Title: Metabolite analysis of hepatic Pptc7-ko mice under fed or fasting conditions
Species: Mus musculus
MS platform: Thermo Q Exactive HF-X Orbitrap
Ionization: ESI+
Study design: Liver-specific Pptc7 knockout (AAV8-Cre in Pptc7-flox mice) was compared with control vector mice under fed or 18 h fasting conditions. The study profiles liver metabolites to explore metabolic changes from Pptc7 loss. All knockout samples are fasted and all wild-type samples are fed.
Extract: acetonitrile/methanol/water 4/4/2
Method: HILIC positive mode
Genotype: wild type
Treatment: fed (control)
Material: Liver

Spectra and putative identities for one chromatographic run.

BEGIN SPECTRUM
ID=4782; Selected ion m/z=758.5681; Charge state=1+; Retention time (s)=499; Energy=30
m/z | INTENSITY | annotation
184.0733 | 1000 | C5H15NO4P+
86.0969 | 51 | C5H12N+
END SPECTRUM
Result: [M+H]+ of PC 34:2, C42H80NO8P.

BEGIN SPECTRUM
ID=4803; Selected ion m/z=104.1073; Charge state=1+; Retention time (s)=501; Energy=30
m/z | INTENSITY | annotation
104.1074 | 1000 | C5H14NO+ (precursor)
60.0814 | 326 | C3H10N+ protonated trimethylamine
58.0658 | 39 | C3H8N+ dimethyliminium
END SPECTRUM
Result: Best structure, with high confidence: Choline, C[N+](C)(C)CCO (C5H14NO, [M]+). Class: Organonitrogen compounds.
Ranked candidates for C5H14NO [M]+: 0.93 Choline, C[N+](C)(C)CCO | 0.07 something else

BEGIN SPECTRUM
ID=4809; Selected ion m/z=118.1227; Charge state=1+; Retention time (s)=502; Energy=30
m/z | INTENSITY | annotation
118.1228 | 1000 | C6H16NO+ (precursor)
100.1125 | 540 | C6H14N+ (loss of H2O)
72.0814 | 268 | C4H10N+ (loss of C2H6O)
74.0970 | 86 | C4H12N+ (loss of C2H4O)
END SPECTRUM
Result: N,N-Diethylethanolamine, CCN(CC)CCO or a close isomer (C6H15NO, [M+H]+).
Ranked candidates for C6H15NO [M+H]+: 0.48 N,N-Diethylethanolamine, CCN(CC)CCO | 0.52 something else

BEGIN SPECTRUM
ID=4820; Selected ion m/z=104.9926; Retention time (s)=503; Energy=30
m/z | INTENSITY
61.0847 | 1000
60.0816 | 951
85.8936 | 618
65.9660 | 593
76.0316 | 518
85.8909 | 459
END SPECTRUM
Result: No annotation.

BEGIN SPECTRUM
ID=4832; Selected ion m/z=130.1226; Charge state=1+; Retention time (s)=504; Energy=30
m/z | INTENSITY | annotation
130.1227 | 1000 | C7H16NO+ (precursor)
112.1123 | 283 | C7H14N+ (loss of H2O)
69.0705 | 34 | C5H9+ (loss of C2H7NO)
84.0813 | 29 | C5H10N+ (loss of C2H6O)
86.0969 | 26 | C5H12N+ (loss of C2H4O)
56.0501 | 14 | C3H6N+ (loss of C4H10O)
END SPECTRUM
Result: Composition C7H16NO+; not identified further.

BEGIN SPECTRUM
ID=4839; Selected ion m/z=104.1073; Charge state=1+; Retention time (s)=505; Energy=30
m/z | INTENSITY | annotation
104.1074 | 1000 | C5H14NO+ (precursor)
60.0815 | 313 | C3H10N+ protonated trimethylamine
58.0658 | 36 | C3H8N+ dimethyliminium
END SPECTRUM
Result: Best structure, with high confidence: Choline, C[N+](C)(C)CCO (C5H14NO, [M]+). Class: Organonitrogen compounds.
Ranked candidates for C5H14NO [M]+: 0.93 Choline, C[N+](C)(C)CCO | 0.07 something else

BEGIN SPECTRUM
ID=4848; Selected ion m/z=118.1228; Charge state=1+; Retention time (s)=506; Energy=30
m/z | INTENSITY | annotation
118.1229 | 1000 | C6H16NO+ (precursor)
100.1125 | 520 | C6H14N+ (loss of H2O)
72.0814 | 253 | C4H10N+ (loss of C2H6O)
74.0970 | 86 | C4H12N+ (loss of C2H4O)
58.0657 | 22 | C3H8N+ (loss of C3H8O)
END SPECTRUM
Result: N,N-Diethylethanolamine, CCN(CC)CCO or a close isomer (C6H15NO, [M+H]+). Class: Organonitrogen compounds.
Ranked candidates for C6H15NO [M+H]+: 0.48 N,N-Diethylethanolamine, CCN(CC)CCO | 0.52 something else

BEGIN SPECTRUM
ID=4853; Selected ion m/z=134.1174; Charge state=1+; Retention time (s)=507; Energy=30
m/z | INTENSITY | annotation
86.0969 | 1000 | C5H12N+ (loss of CH4O2)
134.1175 | 668 | C6H16NO2+ (precursor)
116.1072 | 66 | C6H14NO+ (loss of H2O)
END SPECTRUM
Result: Composition C6H16NO2+; not identified further.

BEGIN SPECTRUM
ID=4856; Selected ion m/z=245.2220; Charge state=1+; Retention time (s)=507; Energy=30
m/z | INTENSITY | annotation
140.1433 | 1000 | C9H18N+
58.0658 | 237 | C3H8N+
245.2221 | 161 | C13H29N2O2+ (precursor)
END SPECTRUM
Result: C13H29N2O2+; most likely C13H28N2O2 as [M+H]+. No structure assigned.
Ranked candidates for C13H28N2O2 [M+H]+: 0.27 CC1(C)CC(N(CCO)CCO)CC(C)(C)N1 | 0.07 CC1(C)CC(NCCOCCO)CC(C)(C)N1 | 0.66 something else

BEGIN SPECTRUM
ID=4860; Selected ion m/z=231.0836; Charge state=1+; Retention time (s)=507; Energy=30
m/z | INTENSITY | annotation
231.0837 | 1000 | C8H16NaO6+ (precursor)
173.0782 | 22 | C6H14NaO4+ (loss of C2H2O2)
126.0913 | 9 | 
107.9669 | 5 | 
END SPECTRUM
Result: Composition C8H16NaO6+; not identified further.

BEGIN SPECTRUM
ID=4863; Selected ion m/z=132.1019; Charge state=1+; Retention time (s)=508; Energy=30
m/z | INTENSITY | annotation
86.0969 | 1000 | C5H12N+ (loss of CH2O2)
END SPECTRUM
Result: C6H14NO2+; most likely C6H13NO2 as [M+H]+. No structure assigned.
Ranked candidates for C6H13NO2 [M+H]+: 0.34 Leucine, CC(C)CC(N)C(=O)O | 0.08 Isoleucine, CCC(C)C(N)C(=O)O | 0.58 something else

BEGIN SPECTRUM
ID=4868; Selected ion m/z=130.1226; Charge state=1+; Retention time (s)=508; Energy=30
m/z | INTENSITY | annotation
130.1227 | 1000 | C7H16NO+ (precursor)
112.1123 | 276 | C7H14N+ (loss of H2O)
84.0813 | 32 | C5H10N+ (loss of C2H6O)
69.0705 | 28 | C5H9+ (loss of C2H7NO)
86.0970 | 20 | C5H12N+ (loss of C2H4O)
56.0501 | 11 | C3H6N+ (loss of C4H10O)
END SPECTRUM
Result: Composition C7H16NO+; not identified further. Class: Piperidines.

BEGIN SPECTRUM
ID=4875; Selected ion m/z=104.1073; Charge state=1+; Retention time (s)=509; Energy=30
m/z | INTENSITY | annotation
104.1073 | 1000 | C5H14NO+ (precursor)
60.0814 | 293 | C3H10N+ protonated trimethylamine
58.0658 | 35 | C3H8N+ dimethyliminium
59.0736 | 12 | 
END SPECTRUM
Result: Best structure, with high confidence: Choline, C[N+](C)(C)CCO (C5H14NO, [M]+).
Ranked candidates for C5H14NO [M]+: 0.93 Choline, C[N+](C)(C)CCO | 0.07 something else

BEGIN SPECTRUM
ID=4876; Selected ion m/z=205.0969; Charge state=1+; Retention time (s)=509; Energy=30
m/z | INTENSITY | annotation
188.0705 | 1000 | C11H10NO2+ (loss of NH3)
146.0599 | 464 | C9H8NO+ (loss of C2H5NO)
144.0807 | 71 | C10H10N+ (loss of CH3NO2)
159.0915 | 63 | C10H11N2+ (loss of CH2O2)
END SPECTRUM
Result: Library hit: Tryptophan; C11H12N2O2; [M+H]+; NC(Cc1c[nH]c2ccccc12)C(=O)O. The spectrum does not separate it from O=C(O)CNCc1c[nH]c2ccccc12.

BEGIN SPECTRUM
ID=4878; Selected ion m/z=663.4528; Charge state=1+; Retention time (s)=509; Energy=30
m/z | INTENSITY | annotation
495.2654 | 1000 | C30H40O4P+
439.2028 | 395 | C26H32O4P+
551.3279 | 153 | C34H48O4P+
383.1401 | 71 | C22H24O4P+
END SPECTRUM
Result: [M+H]+ of Tris(2,4-di-tert-butylphenyl)phosphate (C42H63O4P); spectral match. CC(C)(C)c1ccc(OP(=O)(Oc2ccc(C(C)(C)C)cc2C(C)(C)C)Oc2ccc(C(C)(C)C)cc2C(C)(C)C)c(C(C)(C)C)c1

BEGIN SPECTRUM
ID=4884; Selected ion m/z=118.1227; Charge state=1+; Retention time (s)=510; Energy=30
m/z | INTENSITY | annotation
118.1228 | 1000 | C6H16NO+ (precursor)
100.1124 | 521 | C6H14N+ (loss of H2O)
72.0814 | 265 | C4H10N+ (loss of C2H6O)
74.0970 | 86 | C4H12N+ (loss of C2H4O)
59.0736 | 33 | 
58.0658 | 27 | C3H8N+ (loss of C3H8O)
END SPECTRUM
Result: N,N-Diethylethanolamine, CCN(CC)CCO or a close isomer (C6H15NO, [M+H]+). Class: Organonitrogen compounds.
Ranked candidates for C6H15NO [M+H]+: 0.48 N,N-Diethylethanolamine, CCN(CC)CCO | 0.52 something else

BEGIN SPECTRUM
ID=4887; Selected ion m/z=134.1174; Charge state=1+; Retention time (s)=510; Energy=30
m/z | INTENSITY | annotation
86.0969 | 1000 | C5H12N+ (loss of CH4O2)
134.1175 | 574 | C6H16NO2+ (precursor)
116.1073 | 45 | C6H14NO+ (loss of H2O)
END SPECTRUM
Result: Composition C6H16NO2+; not identified further.

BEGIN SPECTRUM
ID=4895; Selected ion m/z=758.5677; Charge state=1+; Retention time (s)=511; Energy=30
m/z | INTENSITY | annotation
184.0732 | 1000 | C5H15NO4P+
86.0969 | 56 | C5H12N+
END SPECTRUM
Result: [M+H]+ of PC 34:2, C42H80NO8P.
